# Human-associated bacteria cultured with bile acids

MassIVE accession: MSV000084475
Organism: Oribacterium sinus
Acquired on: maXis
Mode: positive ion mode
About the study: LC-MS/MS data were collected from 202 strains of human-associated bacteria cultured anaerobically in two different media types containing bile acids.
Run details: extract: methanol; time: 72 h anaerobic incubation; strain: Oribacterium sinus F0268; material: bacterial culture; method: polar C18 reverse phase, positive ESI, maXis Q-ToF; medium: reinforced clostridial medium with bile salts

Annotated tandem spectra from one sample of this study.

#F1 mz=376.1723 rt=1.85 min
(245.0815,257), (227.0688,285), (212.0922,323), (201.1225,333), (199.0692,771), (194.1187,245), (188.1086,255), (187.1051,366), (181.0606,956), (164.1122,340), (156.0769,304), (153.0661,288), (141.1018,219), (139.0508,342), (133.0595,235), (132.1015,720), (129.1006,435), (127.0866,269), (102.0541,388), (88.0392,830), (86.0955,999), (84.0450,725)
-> C15H26N3O8+; most likely C15H25N3O8 as [M+H]+. No structure assigned.
Chance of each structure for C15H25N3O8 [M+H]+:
  Glu-Asp-Leu, CC(C)CC(NC(=O)C(CC(=O)O)NC(=O)C(N)CCC(=O)O)C(=O)O (0.17)
  Glu-Asp-Ile, CCC(C)C(NC(=O)C(CC(=O)O)NC(=O)C(N)CCC(=O)O)C(=O)O (0.08)
  none of these (0.75)
Fragment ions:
  245.0815 C14H13O4+ (loss of CH13N3O4)
  227.0688 C12H9N3O2+•
  212.0922 C10H14NO4+ (loss of C5H12N2O4)
  201.1225 C9H17N2O3+ (loss of C6H9NO5)
  181.0606 C8H9N2O3+ (loss of C7H17NO5)
  156.0769 C6H10N3O2+
  153.0661 C7H9N2O2+
  141.1018 C7H13N2O+
  139.0508 C6H7N2O2+
  132.1015 C6H14NO2+
  127.0866 C6H11N2O+
  102.0541 C4H8NO2+
  88.0392 C3H6NO2+
  86.0955 C5H12N+
  84.0450 C4H6NO+

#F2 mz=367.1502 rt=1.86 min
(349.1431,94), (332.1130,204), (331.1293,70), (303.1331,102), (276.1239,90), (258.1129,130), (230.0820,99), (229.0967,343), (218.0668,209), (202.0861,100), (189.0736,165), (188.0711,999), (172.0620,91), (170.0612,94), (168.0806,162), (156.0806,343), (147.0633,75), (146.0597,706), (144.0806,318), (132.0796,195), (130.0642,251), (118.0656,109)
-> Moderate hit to 1-beta-D-Glucopyranosyl-L-tryptophan, NC(Cc1cn(C2OC(CO)C(O)C(O)C2O)c2ccccc12)C(=O)O; C17H22N2O7 as [M+H]+. The formula is firmer than the structure.
Fragment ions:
  332.1130 C17H18NO6+ (loss of H2O + NH3)
  303.1331 C16H19N2O4+ (loss of CH2O2 + H2O)
  276.1239 C15H18NO4+ (loss of C2H5NO3)
  258.1129 C15H16NO3+ (loss of C2H7NO4)
  230.0820 C13H12NO3+ (loss of C4H11NO4)
  229.0967 C13H13N2O2+ (loss of C4H10O5)
  218.0668 C8H12NO6+ (loss of C9H11NO)
  202.0861 C12H12NO2+ (loss of C5H11NO5)
  188.0711 C11H10NO2+ (loss of C6H13NO5)
  168.0806 C12H10N+ (loss of C5H13NO7)
  156.0806 C11H10N+
  146.0597 C9H8NO+
  144.0806 C10H10N+
  130.0642 C9H8N+
  118.0656 C8H8N+

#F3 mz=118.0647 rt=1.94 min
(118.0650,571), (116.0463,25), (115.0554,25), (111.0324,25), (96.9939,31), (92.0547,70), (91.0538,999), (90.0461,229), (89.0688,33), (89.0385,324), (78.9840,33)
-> The ion is C8H8N+.
Fragment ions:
  118.0650 C8H8N+ precursor
  91.0538 C7H7+ (loss of HCN)
  90.0461 C7H6+•
  89.0385 C7H5+ (loss of CH3N)

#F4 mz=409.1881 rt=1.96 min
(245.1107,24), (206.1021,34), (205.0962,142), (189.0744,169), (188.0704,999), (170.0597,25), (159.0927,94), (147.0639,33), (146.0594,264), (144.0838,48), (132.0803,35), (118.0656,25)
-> The ion is C22H25N4O4+.
Chance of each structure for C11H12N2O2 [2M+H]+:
  Tryptophan, NC(Cc1c[nH]c2ccccc12)C(=O)O (0.30)
  none of these (0.70)
Fragment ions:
  205.0962 C11H13N2O2+
  188.0704 C11H10NO2+
  146.0594 C9H8NO+

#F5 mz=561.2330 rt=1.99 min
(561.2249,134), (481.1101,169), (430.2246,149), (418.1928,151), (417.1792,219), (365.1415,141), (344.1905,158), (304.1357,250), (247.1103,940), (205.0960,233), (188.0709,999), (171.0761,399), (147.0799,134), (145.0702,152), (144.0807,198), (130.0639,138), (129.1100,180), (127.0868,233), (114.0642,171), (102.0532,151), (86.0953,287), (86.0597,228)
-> phosphoramidon, CC(C)CC(NP(=O)(O)OC1OC(C)C(O)C(O)C1O)C(=O)NC(Cc1c[nH]c2ccccc12)C(=O)O or a close isomer (C23H34N3O10P, [M+NH4]+).
Chance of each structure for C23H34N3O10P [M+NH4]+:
  phosphoramidon, CC(C)CC(NP(=O)(O)OC1OC(C)C(O)C(O)C1O)C(=O)NC(Cc1c[nH]c2ccccc12)C(=O)O (1.00)
  none of these (0.00)
Fragment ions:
  418.1928 C14H33N3O9P+ (loss of C9H5NO)
  205.0960 C11H13N2O2+
  188.0709 C11H10NO2+
  171.0761 C7H11N2O3+
  144.0807 C10H10N+
  127.0868 C6H11N2O+
  86.0597 C4H8NO+

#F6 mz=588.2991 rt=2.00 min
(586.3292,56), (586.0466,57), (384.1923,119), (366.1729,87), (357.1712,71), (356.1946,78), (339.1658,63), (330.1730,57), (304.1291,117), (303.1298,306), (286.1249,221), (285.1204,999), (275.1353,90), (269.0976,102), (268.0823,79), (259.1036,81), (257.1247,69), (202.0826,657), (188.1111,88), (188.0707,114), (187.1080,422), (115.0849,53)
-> C24H42N7O10+; most likely C24H41N7O10 as [M+H]+. No structure assigned.
Fragment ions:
  384.1923 C21H26N3O4+
  366.1729 C11H24N7O7+
  330.1730 C8H24N7O7+
  275.1353 C10H19N4O5+
  257.1247 C10H17N4O4+
  188.0707 C11H10NO2+
  187.1080 C8H15N2O3+

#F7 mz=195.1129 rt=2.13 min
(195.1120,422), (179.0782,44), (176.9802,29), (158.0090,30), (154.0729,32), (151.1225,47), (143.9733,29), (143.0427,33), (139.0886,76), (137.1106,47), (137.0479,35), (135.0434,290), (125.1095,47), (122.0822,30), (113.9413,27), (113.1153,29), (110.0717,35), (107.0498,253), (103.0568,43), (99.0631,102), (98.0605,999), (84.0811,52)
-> The ion is C10H15N2O2+.
Fragment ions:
  195.1120 C10H15N2O2+ precursor
  151.1225 C9H15N2+ (loss of CO2)
  135.0434 C8H7O2+ (loss of C2H8N2)
  107.0498 C7H7O+ (loss of C3H8N2O)
  98.0605 C5H8NO+ (loss of C5H7NO)
  84.0811 C5H10N+ (loss of C5H5NO2)

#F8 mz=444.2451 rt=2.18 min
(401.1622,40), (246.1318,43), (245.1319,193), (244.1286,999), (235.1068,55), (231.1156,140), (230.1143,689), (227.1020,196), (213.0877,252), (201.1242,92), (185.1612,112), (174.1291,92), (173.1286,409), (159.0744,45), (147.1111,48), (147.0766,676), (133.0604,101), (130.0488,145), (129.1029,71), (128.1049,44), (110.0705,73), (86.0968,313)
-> C19H34N5O7+; most likely C19H33N5O7 as [M+H]+. No structure assigned.
Fragment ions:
  244.1286 C10H18N3O4+
  235.1068 C12H15N2O3+
  230.1143 C9H16N3O4+
  227.1020 C10H15N2O4+
  213.0877 C9H13N2O4+
  201.1242 C9H17N2O3+
  173.1286 C8H17N2O2+
  147.0766 C5H11N2O3+
  133.0604 C4H9N2O3+
  129.1029 C6H13N2O+
  110.0705 C5H8N3+
  86.0968 C5H12N+
